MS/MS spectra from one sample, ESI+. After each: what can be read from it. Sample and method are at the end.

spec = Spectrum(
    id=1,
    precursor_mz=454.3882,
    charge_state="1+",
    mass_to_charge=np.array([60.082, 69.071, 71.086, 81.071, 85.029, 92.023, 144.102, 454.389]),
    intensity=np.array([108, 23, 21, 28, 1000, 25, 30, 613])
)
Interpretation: The ion is C27H52NO4+. Class: Fatty Acyls. (p = 1.00). RT 4.9 min.
Peak assignments: 454.389: C27H52NO4+ precursor; 85.029: C4H5O2+; 60.082: C3H10N+

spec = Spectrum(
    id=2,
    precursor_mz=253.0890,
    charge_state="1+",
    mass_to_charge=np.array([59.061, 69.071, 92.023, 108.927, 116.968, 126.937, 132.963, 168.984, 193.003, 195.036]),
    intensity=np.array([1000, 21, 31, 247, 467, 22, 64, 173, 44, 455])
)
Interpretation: Unassigned. RT 5.2 min.

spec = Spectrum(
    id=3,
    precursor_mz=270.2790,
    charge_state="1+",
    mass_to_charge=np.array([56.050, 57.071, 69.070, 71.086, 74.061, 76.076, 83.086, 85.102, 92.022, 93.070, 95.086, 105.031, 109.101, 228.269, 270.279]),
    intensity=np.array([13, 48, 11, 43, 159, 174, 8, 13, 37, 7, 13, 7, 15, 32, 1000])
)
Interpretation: The ion is C17H36NO+. (p = 0.98). RT 5.6 min.
Peak assignments: 270.279: C17H36NO+ precursor; 228.269: C15H34N+ (loss of C2H2O); 109.101: C8H13+; 95.086: C7H11+; 85.102: C6H13+; 83.086: C6H11+; 76.076: C3H10NO+; 74.061: C3H8NO+; 71.086: C5H11+; 69.070: C5H9+; 57.071: C4H9+; 56.050: C3H6N+

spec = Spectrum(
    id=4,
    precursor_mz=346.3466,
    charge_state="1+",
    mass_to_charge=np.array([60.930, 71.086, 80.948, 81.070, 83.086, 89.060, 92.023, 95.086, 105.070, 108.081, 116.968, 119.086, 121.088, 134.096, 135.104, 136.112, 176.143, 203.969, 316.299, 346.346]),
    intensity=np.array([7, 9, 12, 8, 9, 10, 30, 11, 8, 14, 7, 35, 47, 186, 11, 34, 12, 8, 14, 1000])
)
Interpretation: The ion is C24H44N+. (p = 0.99). RT 5.6 min.
Peak assignments: 346.346: C24H44N+ precursor; 176.143: C12H18N+; 136.112: C9H14N+; 134.096: C9H12N+; 121.088: C8H11N+•; 119.086: C9H11+; 108.081: C7H10N+; 105.070: C8H9+; 95.086: C7H11+; 83.086: C6H11+; 81.070: C6H9+; 71.086: C5H11+

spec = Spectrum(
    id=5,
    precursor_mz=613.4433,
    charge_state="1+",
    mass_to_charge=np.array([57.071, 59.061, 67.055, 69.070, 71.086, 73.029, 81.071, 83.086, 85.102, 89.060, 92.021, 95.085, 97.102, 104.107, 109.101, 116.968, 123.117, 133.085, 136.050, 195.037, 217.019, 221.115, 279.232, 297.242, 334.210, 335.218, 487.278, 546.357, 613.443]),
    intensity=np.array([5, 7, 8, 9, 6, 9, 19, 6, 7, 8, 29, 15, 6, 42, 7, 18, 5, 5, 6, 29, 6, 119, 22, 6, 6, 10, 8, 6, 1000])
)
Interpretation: The ion is C36H62NaO6+. This ion alone may not settle the call. (p = 0.94). RT 5.7 min.
Peak assignments: 613.443: C36H62NaO6+ precursor; 297.242: C18H33O3+; 279.232: C18H31O2+; 221.115: C11H18NaO3+; 123.117: C9H15+; 109.101: C8H13+; 97.102: C7H13+; 95.085: C7H11+; 85.102: C6H13+; 83.086: C6H11+; 81.071: C6H9+; 73.029: C3H5O2+; 71.086: C5H11+; 69.070: C5H9+; 67.055: C5H7+; 57.071: C4H9+

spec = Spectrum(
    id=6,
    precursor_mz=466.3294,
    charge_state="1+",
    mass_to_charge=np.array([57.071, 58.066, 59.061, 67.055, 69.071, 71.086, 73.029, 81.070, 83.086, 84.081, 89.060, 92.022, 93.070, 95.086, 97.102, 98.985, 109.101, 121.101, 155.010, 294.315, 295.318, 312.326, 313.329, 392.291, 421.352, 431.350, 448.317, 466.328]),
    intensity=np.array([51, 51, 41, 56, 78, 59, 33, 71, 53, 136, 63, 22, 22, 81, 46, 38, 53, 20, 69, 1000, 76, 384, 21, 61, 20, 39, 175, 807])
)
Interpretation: C23H49NO6P+; most likely C23H48NO6P as [M+H]+. No structure assigned. Class: Glycerophospholipids. (p = 0.94). RT 5.8 min.
Peak assignments: 466.328: C23H49NO6P+ precursor; 294.315: C20H40N+; 155.010: C3H8O5P+; 109.101: C8H13+; 97.102: C7H13+; 95.086: C7H11+; 84.081: C5H10N+; 83.086: C6H11+; 81.070: C6H9+; 71.086: C5H11+; 69.071: C5H9+; 67.055: C5H7+; 58.066: C3H8N+; 57.071: C4H9+

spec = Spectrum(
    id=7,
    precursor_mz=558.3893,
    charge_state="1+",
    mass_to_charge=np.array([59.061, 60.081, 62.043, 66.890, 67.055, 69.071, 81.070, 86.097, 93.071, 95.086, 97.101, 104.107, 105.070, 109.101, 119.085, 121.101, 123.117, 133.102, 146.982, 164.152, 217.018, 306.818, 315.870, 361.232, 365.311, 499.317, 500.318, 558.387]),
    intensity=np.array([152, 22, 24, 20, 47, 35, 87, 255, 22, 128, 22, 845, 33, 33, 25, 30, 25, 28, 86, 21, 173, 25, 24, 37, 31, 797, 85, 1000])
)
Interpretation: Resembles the [M+Na]+ spectrum of LPC O-16:1 (m/z 502.3268); the precursor differs by +C4H8. (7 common, 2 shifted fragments) Formula C28H58NO6P, [M+Na]+. The formula is firmer than the structure. RT 5.8 min.
Peak assignments: 558.387: C28H58NNaO6P+ precursor; 499.317: C25H49NaO6P+ (loss of C3H9N); 146.982: C2H5NaO4P+; 133.102: C10H13+; 121.101: C9H13+; 119.085: C9H11+; 109.101: C8H13+; 105.070: C8H9+; 104.107: C5H14NO+; 95.086: C7H11+; 93.071: C7H9+; 86.097: C5H12N+; 81.070: C6H9+

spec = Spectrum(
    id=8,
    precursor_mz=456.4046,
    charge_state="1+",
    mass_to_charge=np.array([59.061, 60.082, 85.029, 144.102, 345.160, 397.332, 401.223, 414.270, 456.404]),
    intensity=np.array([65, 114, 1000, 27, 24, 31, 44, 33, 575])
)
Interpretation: acylcarnitine; CAR 20:0; C27H53NO4; [M+H]+. Branching and the place of the chain on the backbone are not determined. RT 6.2 min.
Peak assignments: 456.404: C27H54NO4+ precursor; 85.029: C4H5O2+; 60.082: C3H10N+

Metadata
Organism: Homo sapiens
Mass spectrometer: Q-Exactive MS
Study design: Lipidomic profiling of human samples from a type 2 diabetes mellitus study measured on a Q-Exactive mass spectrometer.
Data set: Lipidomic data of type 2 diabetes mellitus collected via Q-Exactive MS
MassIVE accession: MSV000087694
